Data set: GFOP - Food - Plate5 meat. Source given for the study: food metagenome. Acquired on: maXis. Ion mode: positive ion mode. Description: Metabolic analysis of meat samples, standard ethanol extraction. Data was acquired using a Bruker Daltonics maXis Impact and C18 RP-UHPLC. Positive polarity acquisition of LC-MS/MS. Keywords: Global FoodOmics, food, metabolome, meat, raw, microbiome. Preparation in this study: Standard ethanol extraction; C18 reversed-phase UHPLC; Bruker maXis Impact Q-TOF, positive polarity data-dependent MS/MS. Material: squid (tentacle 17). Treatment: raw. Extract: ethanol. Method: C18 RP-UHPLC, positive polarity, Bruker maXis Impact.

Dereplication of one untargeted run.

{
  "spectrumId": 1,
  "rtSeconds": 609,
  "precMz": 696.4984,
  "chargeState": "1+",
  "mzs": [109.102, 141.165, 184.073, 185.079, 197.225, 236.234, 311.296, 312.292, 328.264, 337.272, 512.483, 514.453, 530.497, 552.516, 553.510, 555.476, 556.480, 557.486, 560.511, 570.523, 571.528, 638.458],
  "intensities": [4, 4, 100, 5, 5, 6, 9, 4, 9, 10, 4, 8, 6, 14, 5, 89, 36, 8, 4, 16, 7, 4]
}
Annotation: Ion formula C39H71NO7P+; adduct and structure open. Likely class: Glycerophospholipids. Estimated probability 0.97.
Peak formulas, by exact mass: 184.073: C5H15NO4P+ | 311.296: C20H39O2+ | 328.264: C22H34NO+ | 552.516: C38H66NO+ | 555.476: C37H63O3+ | 570.523: C38H68NO2+

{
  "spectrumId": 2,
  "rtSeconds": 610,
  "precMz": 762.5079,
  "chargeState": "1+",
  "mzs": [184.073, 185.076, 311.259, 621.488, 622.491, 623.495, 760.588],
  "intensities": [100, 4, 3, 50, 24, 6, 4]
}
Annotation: Ion formula C43H73NO8P+; adduct and structure open. Likely class: Glycerophospholipids. Estimated probability 0.98.
Peak formulas, by exact mass: 184.073: C5H15NO4P+ | 621.488: C41H65O4+

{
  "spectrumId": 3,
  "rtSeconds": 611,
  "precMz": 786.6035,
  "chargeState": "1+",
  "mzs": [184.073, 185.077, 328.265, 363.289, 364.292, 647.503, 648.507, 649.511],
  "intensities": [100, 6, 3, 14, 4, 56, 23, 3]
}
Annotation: [M+H]+ of PC 36:2, C44H84NO8P (rule-based lipid annotation). Sum composition; the individual chains are not resolved.
Peak formulas, by exact mass: 184.073: C5H15NO4P+ | 363.289: C23H39O3+ | 647.503: C36H72O7P+

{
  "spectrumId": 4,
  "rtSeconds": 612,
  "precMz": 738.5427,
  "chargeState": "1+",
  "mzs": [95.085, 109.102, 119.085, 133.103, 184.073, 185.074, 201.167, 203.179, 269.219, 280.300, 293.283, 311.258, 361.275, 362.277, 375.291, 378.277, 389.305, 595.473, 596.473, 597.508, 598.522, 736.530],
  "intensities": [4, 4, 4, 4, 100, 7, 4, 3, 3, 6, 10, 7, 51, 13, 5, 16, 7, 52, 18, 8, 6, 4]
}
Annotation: [M+H]+ of PC O-34:5, C42H76NO7P (rule-based lipid annotation). Sum composition; the individual chains are not resolved.
Peak formulas, by exact mass: 109.102: C8H13+ | 119.085: C9H11+ | 184.073: C5H15NO4P+ | 280.300: C19H38N+ | 293.283: C20H37O+ | 311.258: C19H35O3+ | 361.275: C23H37O3+ | 375.291: C24H39O3+ | 378.277: C19H41NO4P+ | 389.305: C25H41O3+ | 595.473: C39H63O4+ | 598.522: C39H68NO3+

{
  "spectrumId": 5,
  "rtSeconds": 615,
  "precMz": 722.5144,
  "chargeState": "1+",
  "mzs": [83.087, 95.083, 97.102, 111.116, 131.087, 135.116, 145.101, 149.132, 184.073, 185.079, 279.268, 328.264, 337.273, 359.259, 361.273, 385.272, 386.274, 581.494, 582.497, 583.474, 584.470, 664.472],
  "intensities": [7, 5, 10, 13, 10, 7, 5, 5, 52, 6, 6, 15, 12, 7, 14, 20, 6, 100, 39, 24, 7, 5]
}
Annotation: Ion formula C41H73NO7P+; adduct and structure open. Likely class: Glycerophospholipids. Estimated probability 0.99.
Peak formulas, by exact mass: 111.116: C8H15+ | 135.116: C10H15+ | 145.101: C11H13+ | 149.132: C11H17+ | 184.073: C5H15NO4P+ | 279.268: C19H35O+ | 328.264: C22H34NO+ | 337.273: C21H37O3+ | 359.259: C23H35O3+ | 361.273: C23H37O3+ | 385.272: C18H42O6P+ | 581.494: C39H65O3+ | 583.474: C38H63O4+ | 584.470: C37H62NO4+ | 664.472: C38H67NO6P+

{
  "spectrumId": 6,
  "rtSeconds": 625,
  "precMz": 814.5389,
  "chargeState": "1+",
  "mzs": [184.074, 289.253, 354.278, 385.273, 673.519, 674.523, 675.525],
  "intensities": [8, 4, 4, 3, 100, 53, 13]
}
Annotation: Ion formula C47H77NO8P+; adduct and structure open. Likely class: Glycerophospholipids. Estimated probability 0.99.
Peak formulas, by exact mass: 184.074: C5H15NO4P+ | 289.253: C20H33O+ | 673.519: C45H69O4+

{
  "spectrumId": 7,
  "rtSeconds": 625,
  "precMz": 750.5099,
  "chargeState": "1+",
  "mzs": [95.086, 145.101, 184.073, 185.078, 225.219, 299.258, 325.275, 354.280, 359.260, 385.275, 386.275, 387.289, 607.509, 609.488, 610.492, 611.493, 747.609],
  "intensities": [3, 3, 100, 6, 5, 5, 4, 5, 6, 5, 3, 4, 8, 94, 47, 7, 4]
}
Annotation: Ion formula C42H73NO8P+; adduct and structure open. Likely class: Glycerophospholipids. Estimated probability 0.99.
Peak formulas, by exact mass: 184.073: C5H15NO4P+ | 299.258: C18H35O3+ | 354.280: C24H36NO+ | 359.260: C23H35O3+ | 385.275: C25H37O3+ | 607.509: C41H67O3+ | 609.488: C40H65O4+

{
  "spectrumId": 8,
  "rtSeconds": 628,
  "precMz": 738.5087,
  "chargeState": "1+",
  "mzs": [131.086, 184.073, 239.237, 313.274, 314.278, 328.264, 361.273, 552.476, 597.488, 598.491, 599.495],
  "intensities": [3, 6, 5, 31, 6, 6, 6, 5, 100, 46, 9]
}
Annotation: Ion formula C41H73NO8P+; adduct and structure open. Likely class: Glycerophospholipids. Estimated probability 1.00.
Peak formulas, by exact mass: 184.073: C5H15NO4P+ | 239.237: C16H31O+ | 313.274: C19H37O3+ | 328.264: C22H34NO+ | 361.273: C23H37O3+ | 597.488: C39H65O4+

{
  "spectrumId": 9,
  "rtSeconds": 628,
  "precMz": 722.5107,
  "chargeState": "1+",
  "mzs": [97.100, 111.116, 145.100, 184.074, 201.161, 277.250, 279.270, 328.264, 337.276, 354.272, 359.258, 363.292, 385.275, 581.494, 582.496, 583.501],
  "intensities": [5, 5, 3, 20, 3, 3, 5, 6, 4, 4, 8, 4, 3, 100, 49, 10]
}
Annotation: Ion formula C41H73NO7P+; adduct and structure open. Likely class: Glycerophospholipids. Estimated probability 0.99.
Peak formulas, by exact mass: 184.074: C5H15NO4P+ | 328.264: C22H34NO+ | 359.258: C23H35O3+ | 581.494: C39H65O3+

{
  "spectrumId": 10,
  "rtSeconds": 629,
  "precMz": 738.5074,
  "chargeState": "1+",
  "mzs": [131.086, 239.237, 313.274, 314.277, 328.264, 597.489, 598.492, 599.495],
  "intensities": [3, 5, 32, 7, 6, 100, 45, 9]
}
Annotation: Level 3: PE 36:5 | C41H72NO8P | [M+H]+.
Peak formulas, by exact mass: 239.237: C16H31O+ | 313.274: C19H37O3+ | 328.264: C22H34NO+ | 597.489: C39H65O4+

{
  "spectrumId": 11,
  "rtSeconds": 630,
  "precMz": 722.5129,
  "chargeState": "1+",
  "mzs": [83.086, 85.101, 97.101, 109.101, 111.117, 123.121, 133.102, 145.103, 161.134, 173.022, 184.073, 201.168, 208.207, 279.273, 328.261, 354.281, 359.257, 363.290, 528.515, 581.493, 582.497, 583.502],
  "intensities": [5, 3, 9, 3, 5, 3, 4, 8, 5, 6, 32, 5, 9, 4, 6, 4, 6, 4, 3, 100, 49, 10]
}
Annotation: Ion formula C41H73NO7P+; adduct and structure open. Likely class: Glycerophospholipids. Estimated probability 0.99.
Peak formulas, by exact mass: 83.086: C6H11+ | 97.101: C7H13+ | 111.117: C8H15+ | 173.022: C3H10O6P+ | 184.073: C5H15NO4P+ | 208.207: C14H26N+ | 359.257: C23H35O3+ | 581.493: C39H65O3+

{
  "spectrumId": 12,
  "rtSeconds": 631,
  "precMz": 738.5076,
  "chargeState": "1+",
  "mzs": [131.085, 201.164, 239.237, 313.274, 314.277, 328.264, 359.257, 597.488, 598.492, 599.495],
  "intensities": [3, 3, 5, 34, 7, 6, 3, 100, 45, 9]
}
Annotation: [M+H]+ of PE 36:5, C41H72NO8P (rule-based lipid annotation).
Peak formulas, by exact mass: 239.237: C16H31O+ | 313.274: C19H37O3+ | 328.264: C22H34NO+ | 597.488: C39H65O4+

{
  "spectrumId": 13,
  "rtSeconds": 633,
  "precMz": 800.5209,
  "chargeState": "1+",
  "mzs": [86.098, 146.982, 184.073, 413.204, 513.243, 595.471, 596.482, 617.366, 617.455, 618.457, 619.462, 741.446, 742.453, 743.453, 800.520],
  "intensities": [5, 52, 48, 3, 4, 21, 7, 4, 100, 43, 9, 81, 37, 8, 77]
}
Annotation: C44H76NNaO8P+; most likely C44H76NO8P as [M+Na]+. No structure assigned. Likely class: Glycerophospholipids. Estimated probability 0.96.
Peak formulas, by exact mass: 146.982: C2H5NaO4P+ | 741.446: C41H67NaO8P+ | 742.453: C41H68NaO8P+• | 800.520: C44H76NNaO8P+ precursor

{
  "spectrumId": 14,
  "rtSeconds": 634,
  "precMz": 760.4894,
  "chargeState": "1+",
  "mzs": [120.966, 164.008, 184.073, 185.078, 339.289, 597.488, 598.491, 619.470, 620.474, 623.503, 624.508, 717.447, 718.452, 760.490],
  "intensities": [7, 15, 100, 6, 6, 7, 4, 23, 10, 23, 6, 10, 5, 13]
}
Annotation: Ion formula C41H72NNaO8P+; adduct and structure open. Likely class: Glycerophospholipids. This ion alone may not settle the call. Estimated probability 0.95.
Peak formulas, by exact mass: 164.008: C2H8NNaO4P+ | 339.289: C21H39O3+ | 597.488: C39H65O4+ | 619.470: C39H64NaO4+ | 717.447: C39H67NaO8P+ | 760.490: C41H72NNaO8P+ precursor

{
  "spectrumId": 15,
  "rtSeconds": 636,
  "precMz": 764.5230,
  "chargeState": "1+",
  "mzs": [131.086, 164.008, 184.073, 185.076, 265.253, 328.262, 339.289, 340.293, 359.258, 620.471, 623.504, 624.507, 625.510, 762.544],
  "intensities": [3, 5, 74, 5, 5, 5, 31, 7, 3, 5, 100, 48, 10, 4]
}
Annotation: Ion formula C43H75NO8P+; adduct and structure open. Likely class: Glycerophospholipids. Estimated probability 0.99.
Peak formulas, by exact mass: 184.073: C5H15NO4P+ | 265.253: C18H33O+ | 339.289: C21H39O3+ | 623.504: C41H67O4+

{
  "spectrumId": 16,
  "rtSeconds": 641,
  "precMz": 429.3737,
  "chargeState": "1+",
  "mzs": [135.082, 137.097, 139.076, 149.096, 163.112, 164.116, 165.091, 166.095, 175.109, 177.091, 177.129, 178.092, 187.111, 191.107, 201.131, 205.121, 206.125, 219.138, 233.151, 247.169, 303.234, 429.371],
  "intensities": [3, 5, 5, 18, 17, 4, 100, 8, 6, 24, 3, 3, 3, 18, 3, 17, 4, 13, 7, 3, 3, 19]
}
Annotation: Ion formula C29H49O2+; adduct and structure open. Likely class: Prenol lipids. Estimated probability 0.99.
Peak formulas, by exact mass: 137.097: C9H13O+ | 139.076: C8H11O2+ | 149.096: C10H13O+ | 163.112: C11H15O+ | 165.091: C10H13O2+ | 177.091: C11H13O2+ | 191.107: C12H15O2+ | 219.138: C14H19O2+ | 429.371: C29H49O2+ precursor
Structure candidates, most likely first: 0.12 Cc1c(C)c2c(c(C)c1O)C=CC(C)(CCCC(C)CCCC(C)CCCC(C)C)O2 as [M+H]+ | 0.09 Tocopherylquinone, CC1=C(C)C(=O)C(CCC(C)(O)CCCC(C)CCCC(C)CCCC(C)C)=C(C)C1=O as [M+H-H2O]+ | 0.04 Cc1c(C)c2c(c(C)c1O)CCC(C)(CCCC(C)CCCC(C)CCCC(C)(C)O)O2 as [M+H-H2O]+ | 0.03 13-hydroxy-alpha-tocopherol, Cc1c(C)c2c(c(C)c1O)CCC(C)(CCCC(C)CCCC(C)CCCC(C)CO)O2 as [M+H-H2O]+ | 0.72 none of these

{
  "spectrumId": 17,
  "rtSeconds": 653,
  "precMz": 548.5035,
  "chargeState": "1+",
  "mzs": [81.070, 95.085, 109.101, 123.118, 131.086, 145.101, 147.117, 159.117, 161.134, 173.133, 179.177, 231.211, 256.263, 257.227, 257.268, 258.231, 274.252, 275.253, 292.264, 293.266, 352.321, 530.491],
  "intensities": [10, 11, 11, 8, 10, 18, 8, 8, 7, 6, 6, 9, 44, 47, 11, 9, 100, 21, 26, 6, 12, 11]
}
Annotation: C35H66NO3+; most likely C35H65NO3 as [M+H]+. No structure assigned. Likely class: Sphingolipids. Estimated probability 0.98.
Peak formulas, by exact mass: 81.070: C6H9+ | 95.085: C7H11+ | 109.101: C8H13+ | 123.118: C9H15+ | 131.086: C10H11+ | 145.101: C11H13+ | 147.117: C11H15+ | 159.117: C12H15+ | 173.133: C13H17+ | 231.211: C17H27+ | 256.263: C16H34NO+ | 257.227: C19H29+ | 274.252: C19H32N+ | 292.264: C19H34NO+ | 352.321: C22H42NO2+ | 530.491: C35H64NO2+

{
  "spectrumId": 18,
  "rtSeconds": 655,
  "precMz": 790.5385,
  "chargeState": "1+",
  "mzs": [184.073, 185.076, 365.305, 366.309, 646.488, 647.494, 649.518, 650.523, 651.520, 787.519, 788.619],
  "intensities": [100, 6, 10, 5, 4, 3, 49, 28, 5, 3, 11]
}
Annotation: Ion formula C45H77NO8P+; adduct and structure open. Likely class: Glycerophospholipids. Estimated probability 1.00.
Peak formulas, by exact mass: 184.073: C5H15NO4P+ | 365.305: C23H41O3+ | 649.518: C43H69O4+

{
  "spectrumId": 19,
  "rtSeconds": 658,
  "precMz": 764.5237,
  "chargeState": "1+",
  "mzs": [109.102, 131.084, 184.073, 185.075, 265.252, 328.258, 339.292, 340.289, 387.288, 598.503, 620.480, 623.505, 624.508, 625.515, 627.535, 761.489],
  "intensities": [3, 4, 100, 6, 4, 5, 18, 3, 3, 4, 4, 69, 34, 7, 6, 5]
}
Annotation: Ion formula C43H75NO8P+; adduct and structure open. Likely class: Glycerophospholipids. Estimated probability 0.99.
Peak formulas, by exact mass: 184.073: C5H15NO4P+ | 339.292: C24H37N+• | 620.480: C37H67NO4P+ | 623.505: C41H67O4+ | 627.535: C41H71O4+

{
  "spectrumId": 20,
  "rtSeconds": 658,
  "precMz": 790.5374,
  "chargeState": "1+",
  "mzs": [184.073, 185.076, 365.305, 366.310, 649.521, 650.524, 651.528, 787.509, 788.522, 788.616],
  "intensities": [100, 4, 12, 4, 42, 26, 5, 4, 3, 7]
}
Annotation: Ion formula C45H77NO8P+; adduct and structure open. Estimated probability 1.00.
Peak formulas, by exact mass: 184.073: C5H15NO4P+ | 365.305: C23H41O3+ | 649.521: C43H69O4+
